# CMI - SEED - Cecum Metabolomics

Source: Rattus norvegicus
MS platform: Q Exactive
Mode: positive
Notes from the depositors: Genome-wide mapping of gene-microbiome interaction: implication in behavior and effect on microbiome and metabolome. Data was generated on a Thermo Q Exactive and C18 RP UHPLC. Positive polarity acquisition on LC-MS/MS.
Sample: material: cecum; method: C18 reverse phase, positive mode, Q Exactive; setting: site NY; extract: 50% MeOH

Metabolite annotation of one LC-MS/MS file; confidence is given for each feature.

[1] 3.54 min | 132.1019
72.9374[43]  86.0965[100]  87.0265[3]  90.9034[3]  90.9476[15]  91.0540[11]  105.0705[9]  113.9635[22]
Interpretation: C6H14NO2+; most likely C6H13NO2 as [M+H]+. No structure assigned. Class: Carboxylic acids and derivatives. Confidence 0.94.
Candidates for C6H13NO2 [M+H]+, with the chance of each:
  0.49 Leucine, CC(C)CC(N)C(=O)O
  0.06 Isoleucine, CCC(C)C(N)C(=O)O
  0.45 something else

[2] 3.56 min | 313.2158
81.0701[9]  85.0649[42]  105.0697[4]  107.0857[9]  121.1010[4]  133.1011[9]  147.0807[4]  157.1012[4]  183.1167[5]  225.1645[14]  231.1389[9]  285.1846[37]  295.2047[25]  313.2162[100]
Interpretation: Ion formula C21H29O2+; adduct and structure open. Confidence 1.00.

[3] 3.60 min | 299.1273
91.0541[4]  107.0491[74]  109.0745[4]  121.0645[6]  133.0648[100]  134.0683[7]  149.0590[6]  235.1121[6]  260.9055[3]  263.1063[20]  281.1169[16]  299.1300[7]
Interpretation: Neutral formula C18H18O4 ([M+H]+); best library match Enterolactone, SMILES O=C1OCC(Cc2cccc(O)c2)C1Cc1cccc(O)c1.

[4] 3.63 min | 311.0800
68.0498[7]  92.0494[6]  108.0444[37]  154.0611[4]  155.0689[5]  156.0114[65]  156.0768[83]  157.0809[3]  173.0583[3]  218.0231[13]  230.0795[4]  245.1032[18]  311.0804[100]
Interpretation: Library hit: Sulfadimethoxine; C12H14N4O4S; [M+H]+; COc1cc(NS(=O)(=O)c2ccc(N)cc2)nc(OC)n1. Ambiguous: Sulfadoxine (COc1ncnc(NS(=O)(=O)c2ccc(N)cc2)c1OC) fits too.

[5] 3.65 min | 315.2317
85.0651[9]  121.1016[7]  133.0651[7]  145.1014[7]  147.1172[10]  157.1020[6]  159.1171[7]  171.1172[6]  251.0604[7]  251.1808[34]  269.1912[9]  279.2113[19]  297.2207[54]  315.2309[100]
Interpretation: Ion formula C21H31O2+; adduct and structure open. Class: Steroids and steroid derivatives. Confidence 1.00.
Candidates, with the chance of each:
  0.16 16-Dehydropregnenolone, CC(=O)C1=CCC2C3CC=C4CC(O)CCC4(C)C3CCC12C as [M+H]+
  0.08 Alfaxalone, CC(=O)C1CCC2C3CCC4CC(O)CCC4(C)C3C(=O)CC12C as [M+H-H2O]+
  0.76 something else

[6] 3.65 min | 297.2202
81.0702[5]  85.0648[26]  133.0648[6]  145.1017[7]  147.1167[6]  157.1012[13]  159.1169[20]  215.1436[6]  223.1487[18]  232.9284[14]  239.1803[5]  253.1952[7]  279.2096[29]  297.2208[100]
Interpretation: Fragment formulas: 279.2096 C21H27+, 223.1487 C17H19+, 159.1169 C12H15+, 157.1012 C12H13+, 145.1017 C11H13+, 85.0648 C5H9O+. Ion formula C21H29O+; adduct and structure open. Class: Steroids and steroid derivatives. Confidence 0.96.

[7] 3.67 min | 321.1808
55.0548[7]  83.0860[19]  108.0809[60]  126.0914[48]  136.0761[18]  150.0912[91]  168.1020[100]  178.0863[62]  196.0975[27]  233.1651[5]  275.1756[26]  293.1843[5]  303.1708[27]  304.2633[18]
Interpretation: C17H25N2O4+; most likely C17H24N2O4 as [M+H]+. No structure assigned. Confidence 0.92.

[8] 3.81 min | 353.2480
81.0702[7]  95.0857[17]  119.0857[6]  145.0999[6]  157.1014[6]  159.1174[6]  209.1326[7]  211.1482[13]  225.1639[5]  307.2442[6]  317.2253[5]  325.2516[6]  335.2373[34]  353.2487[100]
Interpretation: Ion formula C24H33O2+; adduct and structure open. Confidence 0.96.

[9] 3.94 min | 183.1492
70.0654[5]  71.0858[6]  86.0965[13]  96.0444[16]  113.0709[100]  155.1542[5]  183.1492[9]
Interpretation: Assigned ions: 113.0709 C5H9N2O+, 96.0444 C5H6NO+, 86.0965 C5H12N+, 71.0858 C5H11+. Ion formula C10H19N2O+; adduct and structure open. Confidence 1.00.

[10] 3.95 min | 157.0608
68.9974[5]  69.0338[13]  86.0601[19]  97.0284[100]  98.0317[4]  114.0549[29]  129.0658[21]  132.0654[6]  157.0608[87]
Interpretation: Ion formula C6H9N2O3+; adduct and structure open. Class: Diazines. Possibly formed in the source. Confidence 1.00.

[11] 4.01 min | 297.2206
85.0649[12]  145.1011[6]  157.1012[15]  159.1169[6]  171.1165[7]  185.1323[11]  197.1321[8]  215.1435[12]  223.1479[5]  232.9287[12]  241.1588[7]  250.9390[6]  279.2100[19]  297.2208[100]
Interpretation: Ion formula C21H29O+; adduct and structure open. Confidence 0.99.

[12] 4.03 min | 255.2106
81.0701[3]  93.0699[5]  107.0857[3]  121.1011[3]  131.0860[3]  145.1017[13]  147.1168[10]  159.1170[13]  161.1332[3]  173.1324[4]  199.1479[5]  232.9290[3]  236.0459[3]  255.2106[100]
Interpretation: Ion formula C19H27+; adduct and structure open. Confidence 1.00.

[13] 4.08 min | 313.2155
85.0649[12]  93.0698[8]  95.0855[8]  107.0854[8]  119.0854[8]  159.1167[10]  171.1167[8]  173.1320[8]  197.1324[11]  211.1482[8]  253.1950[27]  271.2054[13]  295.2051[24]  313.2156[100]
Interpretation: Main product ions: 295.2051 C21H27O+, 271.2054 C19H27O+, 253.1950 C19H25+, 85.0649 C5H9O+. Ion formula C21H29O2+; adduct and structure open. Confidence 1.00.

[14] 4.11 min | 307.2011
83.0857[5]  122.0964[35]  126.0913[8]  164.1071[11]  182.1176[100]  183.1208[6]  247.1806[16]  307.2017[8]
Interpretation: Peaks explained: 247.1806 C15H23N2O+, 182.1176 C10H16NO2+, 164.1071 C10H14NO+, 126.0913 C7H12NO+, 122.0964 C8H12N+, 83.0857 C6H11+. Best ion formula, uncertain: C17H27N2O3+. Confidence 0.51.

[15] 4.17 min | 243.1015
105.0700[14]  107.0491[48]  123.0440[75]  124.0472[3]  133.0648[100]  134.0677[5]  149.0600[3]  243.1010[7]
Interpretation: Neutral formula C15H14O3 ([M+H]+); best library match Equol, SMILES Oc1ccc(C2COc3cc(O)ccc3C2)cc1.

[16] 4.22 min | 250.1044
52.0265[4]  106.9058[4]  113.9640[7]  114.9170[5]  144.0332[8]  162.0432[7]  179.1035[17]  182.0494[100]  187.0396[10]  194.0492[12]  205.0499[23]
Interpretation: No annotation.

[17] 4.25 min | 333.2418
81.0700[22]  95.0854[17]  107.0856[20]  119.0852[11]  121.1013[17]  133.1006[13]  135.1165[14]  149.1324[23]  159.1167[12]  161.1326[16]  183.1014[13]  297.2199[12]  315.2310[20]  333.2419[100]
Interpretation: Ion formula C21H33O3+; adduct and structure open. Confidence 1.00.

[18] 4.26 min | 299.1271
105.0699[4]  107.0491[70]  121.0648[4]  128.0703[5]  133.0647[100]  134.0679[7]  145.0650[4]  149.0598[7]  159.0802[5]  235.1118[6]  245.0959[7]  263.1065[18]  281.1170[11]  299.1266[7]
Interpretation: [M+H]+, C18H18O4, O=C1OCC(Cc2cccc(O)c2)C1Cc1cccc(O)c1, Enterolactone [level 2]

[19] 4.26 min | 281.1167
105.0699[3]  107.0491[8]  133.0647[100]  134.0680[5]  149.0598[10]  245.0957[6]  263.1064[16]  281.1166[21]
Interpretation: Ion formula C18H17O3+; adduct and structure open. Class: Furanoid lignans. Confidence 0.98.
Candidates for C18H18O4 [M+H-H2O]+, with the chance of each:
  0.30 Enterolactone, O=C1OCC(Cc2cccc(O)c2)C1Cc1cccc(O)c1
  0.70 something else

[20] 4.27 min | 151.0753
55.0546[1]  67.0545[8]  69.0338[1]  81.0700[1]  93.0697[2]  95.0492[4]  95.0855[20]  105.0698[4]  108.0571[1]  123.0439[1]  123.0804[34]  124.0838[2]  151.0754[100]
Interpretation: Level 3: related to the [M+H]+ ion of 4-Methylcatechol, Cc1ccc(O)c(O)c1, with +C2H2 (+26.0157 Da). That gives C9H10O2 ([M+H]+). Suggests C2H2 more (two carbons and a double bond). Treat the relationship as a lead only.

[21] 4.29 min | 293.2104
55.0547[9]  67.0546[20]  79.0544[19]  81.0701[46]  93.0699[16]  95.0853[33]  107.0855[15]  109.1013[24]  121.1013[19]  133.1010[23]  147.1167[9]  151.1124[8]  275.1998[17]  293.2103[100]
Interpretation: Fragment formulas: 133.1010 C10H13+, 109.1013 C8H13+, 95.0853 C7H11+, 81.0701 C6H9+. Ion formula C18H29O3+; adduct and structure open. Class: Fatty Acyls. Confidence 1.00.

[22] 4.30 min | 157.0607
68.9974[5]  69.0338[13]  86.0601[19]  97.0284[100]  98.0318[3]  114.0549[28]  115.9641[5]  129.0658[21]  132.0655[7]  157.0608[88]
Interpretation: Ion formula C6H9N2O3+; adduct and structure open. Class: Diazines. Possibly formed in the source. Confidence 1.00.

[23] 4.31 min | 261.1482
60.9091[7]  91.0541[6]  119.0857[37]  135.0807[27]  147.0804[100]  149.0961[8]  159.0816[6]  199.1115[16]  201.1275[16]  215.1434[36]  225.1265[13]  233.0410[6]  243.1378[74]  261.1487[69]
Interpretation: Peaks explained: 243.1378 C16H19O2+, 147.0804 C10H11O+. Ion formula C16H21O3+; adduct and structure open. Confidence 1.00.

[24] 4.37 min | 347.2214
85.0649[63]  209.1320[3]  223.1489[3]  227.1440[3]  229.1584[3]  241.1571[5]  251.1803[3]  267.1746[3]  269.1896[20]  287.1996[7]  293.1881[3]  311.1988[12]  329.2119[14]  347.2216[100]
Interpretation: Peaks explained: 329.2119 C21H29O3+, 287.1996 C19H27O2+, 269.1896 C19H25O+, 85.0649 C5H9O+. Ion formula C21H31O4+; adduct and structure open. Confidence 1.00.

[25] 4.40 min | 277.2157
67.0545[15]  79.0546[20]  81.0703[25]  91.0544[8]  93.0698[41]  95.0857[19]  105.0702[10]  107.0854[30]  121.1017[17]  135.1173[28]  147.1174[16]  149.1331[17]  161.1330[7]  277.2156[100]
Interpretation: Ion formula C18H29O2+; adduct and structure open. Class: Fatty Acyls. Confidence 1.00.

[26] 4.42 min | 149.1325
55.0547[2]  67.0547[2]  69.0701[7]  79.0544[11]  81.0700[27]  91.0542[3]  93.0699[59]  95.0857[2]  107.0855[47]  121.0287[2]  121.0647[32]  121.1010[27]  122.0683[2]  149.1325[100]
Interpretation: Ion formula C11H17+; adduct and structure open. Confidence 1.00.

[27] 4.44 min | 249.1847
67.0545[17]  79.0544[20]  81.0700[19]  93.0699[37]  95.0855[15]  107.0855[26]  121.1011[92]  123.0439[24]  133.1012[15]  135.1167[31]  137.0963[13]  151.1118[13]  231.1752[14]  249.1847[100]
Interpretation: Assigned ions: 121.1011 C9H13+, 93.0699 C7H9+. Ion formula C16H25O2+; adduct and structure open. Confidence 1.00.

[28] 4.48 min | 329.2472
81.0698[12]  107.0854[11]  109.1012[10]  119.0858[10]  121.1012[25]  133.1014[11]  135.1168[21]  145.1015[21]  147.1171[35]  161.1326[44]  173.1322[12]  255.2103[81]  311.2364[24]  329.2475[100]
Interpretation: Ion formula C22H33O2+; adduct and structure open. Confidence 1.00.

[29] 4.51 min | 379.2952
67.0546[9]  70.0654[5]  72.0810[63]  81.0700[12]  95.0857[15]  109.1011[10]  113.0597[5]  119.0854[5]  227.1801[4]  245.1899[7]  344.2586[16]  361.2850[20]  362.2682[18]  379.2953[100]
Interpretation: Main product ions: 361.2850 C22H37N2O2+, 72.0810 C4H10N+. C22H39N2O3+; most likely C22H38N2O3 as [M+H]+. No structure assigned. Confidence 0.84.

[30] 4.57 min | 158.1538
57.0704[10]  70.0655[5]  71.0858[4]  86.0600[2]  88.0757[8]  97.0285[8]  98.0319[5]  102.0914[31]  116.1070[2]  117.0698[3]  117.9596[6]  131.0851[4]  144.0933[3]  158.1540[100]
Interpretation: Assigned ions: 102.0914 C5H12NO+, 88.0757 C4H10NO+, 57.0704 C4H9+. C9H20NO+; most likely C9H19NO as [M+H]+. No structure assigned. Confidence 0.99.

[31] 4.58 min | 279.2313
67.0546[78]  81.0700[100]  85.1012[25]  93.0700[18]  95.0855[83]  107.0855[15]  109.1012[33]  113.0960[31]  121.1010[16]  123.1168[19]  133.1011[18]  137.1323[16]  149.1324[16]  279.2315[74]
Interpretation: Main product ions: 95.0855 C7H11+, 81.0700 C6H9+, 67.0546 C5H7+. Ion formula C18H31O2+; adduct and structure open. Class: Fatty Acyls. Confidence 1.00.

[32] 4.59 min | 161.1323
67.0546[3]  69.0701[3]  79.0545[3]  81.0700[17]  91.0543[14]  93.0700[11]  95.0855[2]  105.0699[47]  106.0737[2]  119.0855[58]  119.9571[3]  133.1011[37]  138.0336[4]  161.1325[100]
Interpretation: Ion formula C12H17+; adduct and structure open. Possibly formed in the source. Confidence 0.99.

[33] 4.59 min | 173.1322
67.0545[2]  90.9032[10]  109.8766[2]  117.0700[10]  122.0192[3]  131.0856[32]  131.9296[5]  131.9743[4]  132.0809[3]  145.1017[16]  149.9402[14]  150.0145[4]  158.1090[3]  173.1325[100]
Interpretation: Ion formula C13H17+; adduct and structure open. Confidence 0.99.
Candidates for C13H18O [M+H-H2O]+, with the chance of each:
  0.10 4,6,7-trimethyl-1,2,3,4-tetrahydronaphthalen-1-ol, Cc1cc2c(cc1C)C(O)CCC2C
  0.04 2,2,4,7-tetramethyl-1,3-dihydroinden-1-ol, Cc1ccc(C)c2c1CC(C)(C)C2O
  0.86 something else
